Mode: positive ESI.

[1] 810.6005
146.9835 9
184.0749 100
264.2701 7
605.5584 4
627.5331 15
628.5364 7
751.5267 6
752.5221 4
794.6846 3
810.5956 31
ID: Lipid PC 38:4 (C46H84NO8P, [M+H]+); chains and positions are not fixed. Confidence 0.92. It comes off at 10.6 min.
Fragment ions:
- 146.9835 = C4H4O4P+
- 264.2701 = C18H34N+
- 605.5584 = C39H73O4+
- 751.5267 = C43H76O8P+ loss of C3H9N
- 752.5221 = C42H75NO8P+ loss of C4H10

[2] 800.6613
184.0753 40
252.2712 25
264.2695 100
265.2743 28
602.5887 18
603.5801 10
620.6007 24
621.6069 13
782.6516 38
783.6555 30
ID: C46H89NO9, [M+H]+: HexCer 40:1;O3 or an isomer (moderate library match). (hexosylceramide). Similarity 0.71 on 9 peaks. It comes off at 13.2 min.
Fragment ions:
- 184.0753 = C12H10NO+
- 252.2712 = C17H34N+
- 264.2695 = C18H34N+
- 602.5887 = C40H76NO2+
- 620.6007 = C40H78NO3+
- 782.6516 = C46H88NO8+ loss of H2O

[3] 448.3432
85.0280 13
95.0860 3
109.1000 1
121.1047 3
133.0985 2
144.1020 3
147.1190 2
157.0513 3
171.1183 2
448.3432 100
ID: Ion formula C27H46NO4+; adduct and structure open. Class: Fatty Acyls. Confidence 0.96. It comes off at 4.2 min.
Fragment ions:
- 85.0280 = C4H5O2+
- 95.0860 = C7H11+
- 144.1020 = C7H14NO2+
- 147.1190 = C11H15+
- 157.0513 = C7H9O4+
- 171.1183 = C13H15+
- 448.3432 = C27H46NO4+ precursor

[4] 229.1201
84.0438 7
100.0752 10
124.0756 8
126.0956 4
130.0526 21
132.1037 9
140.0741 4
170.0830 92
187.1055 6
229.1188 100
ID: Ion formula C10H17N2O4+; adduct and structure open. Class: Carboxylic acids and derivatives. Confidence 0.94. It comes off at 1.8 min.
Fragment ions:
- 84.0438 = C4H6NO+
- 100.0752 = C5H10NO+
- 124.0756 = C7H10NO+
- 130.0526 = C5H8NO3+ loss of C5H9NO
- 132.1037 = C6H14NO2+ loss of C4H3NO2
- 170.0830 = C8H12NO3+ loss of C2H5NO
- 229.1188 = C10H17N2O4+ precursor

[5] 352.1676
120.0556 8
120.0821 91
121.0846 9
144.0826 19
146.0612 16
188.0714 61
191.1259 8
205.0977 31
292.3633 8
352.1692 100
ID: Level 3: C20H21N3O3 | [M+H]+ | H-phe-trp-oh or isomer | c1ccccc1CC(N)C(=O)NC(Cc1c[nH]c2ccccc12)C(=O)O. Belongs to Organic acids and derivatives > Carboxylic acids and derivatives. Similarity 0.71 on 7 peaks. It comes off at 2.1 min.
Fragment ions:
- 120.0821 = C8H10N+
- 146.0612 = C9H8NO+
- 188.0714 = C11H10NO2+
- 205.0977 = C11H13N2O2+
- 352.1692 = C20H22N3O3+ precursor

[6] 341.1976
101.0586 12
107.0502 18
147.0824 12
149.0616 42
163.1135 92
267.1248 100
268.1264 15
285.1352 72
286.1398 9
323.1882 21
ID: Ion C18H29O6+, likely [M+H]+ of C18H28O6; structure open. Confidence 0.99. It comes off at 3.2 min.
Candidates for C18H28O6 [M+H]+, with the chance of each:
- CC(C)(C)c1cc(CCC(=O)OCC(CO)(CO)CO)ccc1O (in silico), p=0.21
- something else, p=0.79
Fragment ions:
- 101.0586 = C5H9O2+
- 107.0502 = C7H7O+
- 147.0824 = C10H11O+
- 149.0616 = C9H9O2+
- 163.1135 = C11H15O+
- 267.1248 = C14H19O5+ loss of C4H10O
- 285.1352 = C14H21O6+ loss of C4H8
- 323.1882 = C18H27O5+ loss of H2O

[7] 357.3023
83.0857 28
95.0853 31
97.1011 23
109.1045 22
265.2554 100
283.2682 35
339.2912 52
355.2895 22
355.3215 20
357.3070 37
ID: Ion formula C21H41O4+; adduct and structure open. Class: Glycerolipids. Confidence 0.99. It comes off at 6.7 min.
Fragment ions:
- 83.0857 = C6H11+
- 95.0853 = C7H11+
- 97.1011 = C7H13+
- 265.2554 = C18H33O+ loss of C3H8O3
- 283.2682 = C18H35O2+ loss of C3H6O2
- 339.2912 = C21H39O3+ loss of H2O

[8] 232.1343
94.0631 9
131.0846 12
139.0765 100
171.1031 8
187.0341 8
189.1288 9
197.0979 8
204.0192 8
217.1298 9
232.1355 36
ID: Ion formula C14H18NO2+; adduct and structure open. Confidence 0.91. It comes off at 2.7 min.
Fragment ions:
- 131.0846 = C10H11+
- 139.0765 = C8H11O2+ loss of C6H7N
- 189.1288 = C13H17O+ loss of HNCO
- 197.0979 = C14H13O+ loss of H2O + NH3
- 232.1355 = C14H18NO2+ precursor

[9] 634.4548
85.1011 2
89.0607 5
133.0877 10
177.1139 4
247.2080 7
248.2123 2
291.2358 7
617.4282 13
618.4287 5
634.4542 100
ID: Ion formula C33H64NO10+; adduct and structure open. Class: Phenol ethers. Confidence 1.00. It comes off at 5.0 min.
Fragment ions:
- 85.1011 = C6H13+
- 89.0607 = C4H9O2+
- 133.0877 = C6H13O3+
- 177.1139 = C8H17O4+
- 247.2080 = C17H27O+
- 291.2358 = C19H31O2+
- 617.4282 = C33H61O10+ loss of NH3
- 634.4542 = C33H64NO10+ precursor

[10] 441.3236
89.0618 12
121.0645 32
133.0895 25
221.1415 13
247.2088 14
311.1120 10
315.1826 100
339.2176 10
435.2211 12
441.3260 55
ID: Ion formula C25H45O6+; adduct and structure open. Another ion of the same compound would help confirm this. Confidence 0.96. It comes off at 5.1 min.
Fragment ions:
- 121.0645 = C8H9O+
- 221.1415 = C10H21O5+
- 247.2088 = C17H27O+
- 315.1826 = C16H27O6+
- 339.2176 = C19H31O5+
- 441.3260 = C25H45O6+ precursor

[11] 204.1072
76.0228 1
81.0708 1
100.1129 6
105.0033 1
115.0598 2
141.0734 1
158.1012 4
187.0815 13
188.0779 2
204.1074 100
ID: Ion C9H18NO2S+, likely [M+H]+ of C9H17NO2S; structure open. Class: Carboxylic acids and derivatives. Confidence 0.98. It comes off at 2.1 min.
Candidates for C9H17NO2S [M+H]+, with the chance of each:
- 2-pentyl-1,3-thiazolidine-4-carboxylic acid, CCCCCC1NC(C(=O)O)CS1, p=0.25
- 2-pentan-2-yl-1,3-thiazolidine-4-carboxylic acid, CCCC(C)C1NC(C(=O)O)CS1, p=0.10
- CC(C)CCC1NC(C(=O)O)CS1 (in silico), p=0.06
- something else, p=0.59
Fragment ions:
- 76.0228 = C2H6NS+
- 81.0708 = C6H9+
- 100.1129 = C6H14N+
- 115.0598 = C6H11S+ loss of C3H7NO2
- 141.0734 = C8H13S+ loss of CH5NO2
- 158.1012 = C8H16NS+ loss of CH2O2
- 187.0815 = C9H15O2S+ loss of NH3
- 204.1074 = C9H18NO2S+ precursor

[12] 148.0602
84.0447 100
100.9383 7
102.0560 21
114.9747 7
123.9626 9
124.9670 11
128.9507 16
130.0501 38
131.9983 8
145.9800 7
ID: Ion C5H10NO4+, likely [M+H]+ of C5H9NO4; structure open. Class: Carboxylic acids and derivatives. Confidence 0.93. It comes off at 15.0 min.
Candidates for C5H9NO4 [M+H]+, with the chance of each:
- glutamic acid, NC(CCC(=O)O)C(=O)O, p=0.36
- 4-Hydroxyglutamate semialdehyde, NC(CC(O)C=O)C(=O)O, p=0.09
- something else, p=0.55
Fragment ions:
- 84.0447 = C4H6NO+ loss of CH2O2 + H2O
- 102.0560 = C4H8NO2+ loss of CH2O2
- 130.0501 = C5H8NO3+ loss of H2O

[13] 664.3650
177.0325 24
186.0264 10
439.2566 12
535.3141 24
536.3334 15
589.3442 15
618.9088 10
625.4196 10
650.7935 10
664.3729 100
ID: No annotation. It comes off at 6.4 min.

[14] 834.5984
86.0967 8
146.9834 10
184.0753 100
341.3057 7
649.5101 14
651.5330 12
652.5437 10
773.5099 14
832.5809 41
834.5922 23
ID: Lipid PC 40:6 (C48H84NO8P, [M+H]+); chains and positions are not fixed. Confidence 0.92. It comes off at 11.4 min.
Fragment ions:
- 86.0967 = C5H12N+
- 146.9834 = C4H4O4P+
- 341.3057 = C21H41O3+

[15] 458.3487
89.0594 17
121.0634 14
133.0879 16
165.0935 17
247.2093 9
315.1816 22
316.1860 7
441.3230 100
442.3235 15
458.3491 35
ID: Ion C25H48NO6+, likely [M+NH4]+ of C25H44O6; structure open. Class: Benzene and substituted derivatives. Confidence 0.94. It comes off at 5.1 min.
Candidates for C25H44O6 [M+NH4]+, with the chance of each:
- CCCCCCC(C)(C)c1ccc(OCCOCCOCCOCCOCCO)cc1, p=0.50
- CCCCCCCCCc1ccc(OCCOCCOCCOCCOCCO)cc1, p=0.06
- CCC(C)CCC(CC)c1ccc(OCCOCCOCCOCCOCCO)cc1, p=0.04
- CCCCCC(C)(CC)c1ccc(OCCOCCOCCOCCOCCO)cc1, p=0.04
- something else, p=0.36
Fragment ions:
- 165.0935 = C10H13O2+
- 247.2093 = C17H27O+
- 315.1816 = C16H27O6+
- 441.3230 = C25H45O6+ loss of NH3
- 458.3491 = C25H48NO6+ precursor

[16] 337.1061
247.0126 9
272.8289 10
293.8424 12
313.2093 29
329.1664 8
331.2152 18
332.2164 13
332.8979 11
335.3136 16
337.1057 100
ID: No confident match or formula. It comes off at 7.4 min.

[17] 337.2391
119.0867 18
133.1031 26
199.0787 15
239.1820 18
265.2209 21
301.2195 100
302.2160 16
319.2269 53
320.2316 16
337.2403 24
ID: Ion formula C20H33O4+; adduct and structure open. Confidence 0.99. It comes off at 2.7 min.
Fragment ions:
- 119.0867 = C9H11+
- 133.1031 = C10H13+
- 239.1820 = C18H23+ loss of C2H10O4
- 265.2209 = C17H29O2+ loss of C3H4O2
- 301.2195 = C20H29O2+ loss of 2 H2O
- 319.2269 = C20H31O3+ loss of H2O
- 337.2403 = C20H33O4+ precursor

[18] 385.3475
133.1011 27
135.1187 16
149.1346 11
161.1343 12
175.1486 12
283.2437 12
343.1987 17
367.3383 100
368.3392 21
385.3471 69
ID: Ion formula C27H45O+; adduct and structure open. Class: Steroids and steroid derivatives. Confidence 1.00. It comes off at 6.7 min.
Fragment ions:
- 133.1011 = C10H13+
- 135.1187 = C10H15+
- 149.1346 = C11H17+
- 161.1343 = C12H17+
- 175.1486 = C13H19+
- 283.2437 = C21H31+
- 367.3383 = C27H43+ loss of H2O
- 385.3471 = C27H45O+ precursor

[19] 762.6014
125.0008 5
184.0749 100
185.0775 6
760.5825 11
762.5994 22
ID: Lipid PC 34:0 (C42H84NO8P, [M+H]+); chains and positions are not fixed. Confidence 0.91. It comes off at 10.2 min.
Fragment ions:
- 125.0008 = C2H6O4P+
- 762.5994 = C42H85NO8P+ precursor

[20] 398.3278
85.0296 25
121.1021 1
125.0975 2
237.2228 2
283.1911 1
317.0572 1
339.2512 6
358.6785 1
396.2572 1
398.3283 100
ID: Ion formula C23H44NO4+; adduct and structure open. Class: Fatty Acyls. Confidence 0.97. It comes off at 4.0 min.
Fragment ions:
- 85.0296 = C4H5O2+
- 121.1021 = C9H13+
- 125.0975 = C8H13O+
- 237.2228 = C16H29O+
- 283.1911 = C16H27O4+
- 398.3283 = C23H44NO4+ precursor

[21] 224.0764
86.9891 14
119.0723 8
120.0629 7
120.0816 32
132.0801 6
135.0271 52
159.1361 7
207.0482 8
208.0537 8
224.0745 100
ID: Ion C11H14NO2S+, likely [M+H]+ of C11H13NO2S; structure open. Class: Carboxylic acids and derivatives. Confidence 0.94. It comes off at 2.0 min.
Candidates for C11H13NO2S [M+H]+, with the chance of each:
- 2-benzyl-1,3-thiazolidine-4-carboxylic acid, O=C(O)C1CSC(Cc2ccccc2)N1, p=0.37
- 2-(4-methylphenyl)-1,3-thiazolidine-4-carboxylic acid, Cc1ccc(C2NC(C(=O)O)CS2)cc1, p=0.04
- something else, p=0.59
Fragment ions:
- 86.9891 = C3H3OS+
- 120.0816 = C8H10N+
- 132.0801 = C9H10N+ loss of C2H4O2S
- 135.0271 = C8H7S+ loss of C3H7NO2
- 207.0482 = C11H11O2S+ loss of NH3
- 224.0745 = C11H14NO2S+ precursor

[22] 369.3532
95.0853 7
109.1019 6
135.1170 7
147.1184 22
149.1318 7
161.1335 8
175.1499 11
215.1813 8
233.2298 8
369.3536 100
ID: Ion formula C27H45+; adduct and structure open. Class: Steroids and steroid derivatives. Confidence 1.00. It comes off at 11.4 min.
Fragment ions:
- 95.0853 = C7H11+
- 109.1019 = C8H13+
- 135.1170 = C10H15+
- 147.1184 = C11H15+
- 149.1318 = C11H17+
- 161.1335 = C12H17+
- 175.1499 = C13H19+
- 215.1813 = C16H23+
- 233.2298 = C17H29+
- 369.3536 = C27H45+ precursor

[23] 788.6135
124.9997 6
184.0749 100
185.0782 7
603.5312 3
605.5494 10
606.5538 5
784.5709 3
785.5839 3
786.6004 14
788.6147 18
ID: Ion C44H87NO8P+, likely [M+H]+ of C44H86NO8P; structure open. Class: Glycerophospholipids. Confidence 0.96. It comes off at 8.8 min.
Fragment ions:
- 124.9997 = C2H6O4P+
- 788.6147 = C44H87NO8P+ precursor

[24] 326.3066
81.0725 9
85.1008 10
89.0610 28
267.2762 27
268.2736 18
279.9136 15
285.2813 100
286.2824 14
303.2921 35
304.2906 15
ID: Ion formula C20H40NO2+; adduct and structure open. Confidence 0.92. It comes off at 8.6 min.
Fragment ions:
- 85.1008 = C6H13+
- 285.2813 = C18H37O2+ loss of C2H3N

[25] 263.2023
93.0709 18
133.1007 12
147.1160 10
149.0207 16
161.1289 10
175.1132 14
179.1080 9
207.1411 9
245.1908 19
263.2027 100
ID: Ion formula C17H27O2+; adduct and structure open. Confidence 0.98. It comes off at 3.6 min.
Fragment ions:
- 93.0709 = C7H9+
- 133.1007 = C10H13+
- 147.1160 = C11H15+
- 175.1132 = C12H15O+ loss of C5H12O
- 179.1080 = C11H15O2+ loss of C6H12
- 207.1411 = C13H19O2+ loss of C4H8
- 245.1908 = C17H25O+ loss of H2O
- 263.2027 = C17H27O2+ precursor

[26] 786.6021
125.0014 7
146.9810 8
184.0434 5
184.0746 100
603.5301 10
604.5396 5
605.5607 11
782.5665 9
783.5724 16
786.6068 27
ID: Ion formula C44H85NO8P+; adduct and structure open. Class: Glycerophospholipids. Confidence 0.98. It comes off at 6.2 min.
Fragment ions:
- 125.0014 = C2H6O4P+
- 184.0746 = C5H15NO4P+
- 786.6068 = C44H85NO8P+ precursor

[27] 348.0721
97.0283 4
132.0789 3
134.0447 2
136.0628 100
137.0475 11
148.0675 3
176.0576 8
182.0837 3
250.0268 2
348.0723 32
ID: [M+H]+ of C10H14N5O7P: adenosine 5'-monophosphate, Nc1ncnc2c1ncn2C1OC(COP(=O)(O)O)C(O)C1O, or an isomer much like it. Confidence 0.93. It comes off at 0.4 min.
Candidates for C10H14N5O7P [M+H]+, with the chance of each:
- adenosine 5'-monophosphate, Nc1ncnc2c1ncn2C1OC(COP(=O)(O)O)C(O)C1O, p=0.48
- 2'-Adenylic acid, Nc1ncnc2c1ncn2C1OC(CO)C(O)C1OP(=O)(O)O, p=0.13
- 3'-AMP, Nc1ncnc2c1ncn2C1OC(CO)C(OP(=O)(O)O)C1O, p=0.13
- 7-(5-O-phosphono-ribofuranosyl)-7H-purin-2-amine, N=c1nc2ncn(C3OC(COP(=O)(O)O)C(O)C3O)c2c[nH]1, p=0.06
- Nc1ncnc2c1ncn2C1(O)OCC(OCP(=O)(O)O)C1O, p=0.05
- something else, p=0.15
Fragment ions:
- 97.0283 = C5H5O2+
- 348.0723 = C10H15N5O7P+ precursor

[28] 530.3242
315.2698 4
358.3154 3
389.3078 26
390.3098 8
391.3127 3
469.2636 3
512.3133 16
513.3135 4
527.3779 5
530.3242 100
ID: Lipid LPE 22:4 (C27H48NO7P, [M+H]+); chains and positions are not fixed. Confidence 0.91. It comes off at 4.4 min.
Fragment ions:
- 315.2698 = C22H35O+
- 358.3154 = C24H40NO+
- 389.3078 = C25H41O3+
- 512.3133 = C27H47NO6P+ loss of H2O
- 530.3242 = C27H49NO7P+ precursor

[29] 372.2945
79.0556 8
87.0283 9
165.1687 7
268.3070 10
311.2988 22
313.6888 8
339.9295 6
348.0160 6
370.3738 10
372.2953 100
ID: Unknown. It comes off at 7.0 min.

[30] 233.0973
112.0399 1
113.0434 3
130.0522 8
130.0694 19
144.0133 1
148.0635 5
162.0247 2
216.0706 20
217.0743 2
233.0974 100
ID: Ion C9H17N2O3S+, likely [M+H]+ of C9H16N2O3S; structure open. Class: Carboxylic acids and derivatives. Confidence 0.96. It comes off at 1.8 min.
Candidates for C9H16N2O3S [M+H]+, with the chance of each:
- C=CCCSCC(N)C(=O)NCC(=O)O (in silico), p=0.06
- CC1(C)CSCC(C(=O)NCC(=O)O)N1 (in silico), p=0.04
- something else, p=0.90
Fragment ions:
- 112.0399 = C5H6NO2+
- 113.0434 = C6H9S+
- 130.0522 = C5H8NO3+
- 130.0694 = C6H12NS+
- 144.0133 = C5H6NO2S+ loss of C4H11NO
- 162.0247 = C5H8NO3S+ loss of C4H9N
- 216.0706 = C9H14NO3S+ loss of NH3
- 233.0974 = C9H17N2O3S+ precursor

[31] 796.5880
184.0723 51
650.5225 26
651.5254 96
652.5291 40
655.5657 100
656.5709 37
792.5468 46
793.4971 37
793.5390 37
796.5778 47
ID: Ion formula C45H83NO8P+; adduct and structure open. Class: Glycerophospholipids. Confidence 0.98. It comes off at 10.9 min.

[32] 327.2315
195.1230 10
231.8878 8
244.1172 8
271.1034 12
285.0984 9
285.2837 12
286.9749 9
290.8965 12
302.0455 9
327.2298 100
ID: Unknown. It comes off at 6.7 min.

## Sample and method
Sample origin: Mus musculus
MS platform: maXis
Material: brain
Treatment: saline, Streptococcus
Study: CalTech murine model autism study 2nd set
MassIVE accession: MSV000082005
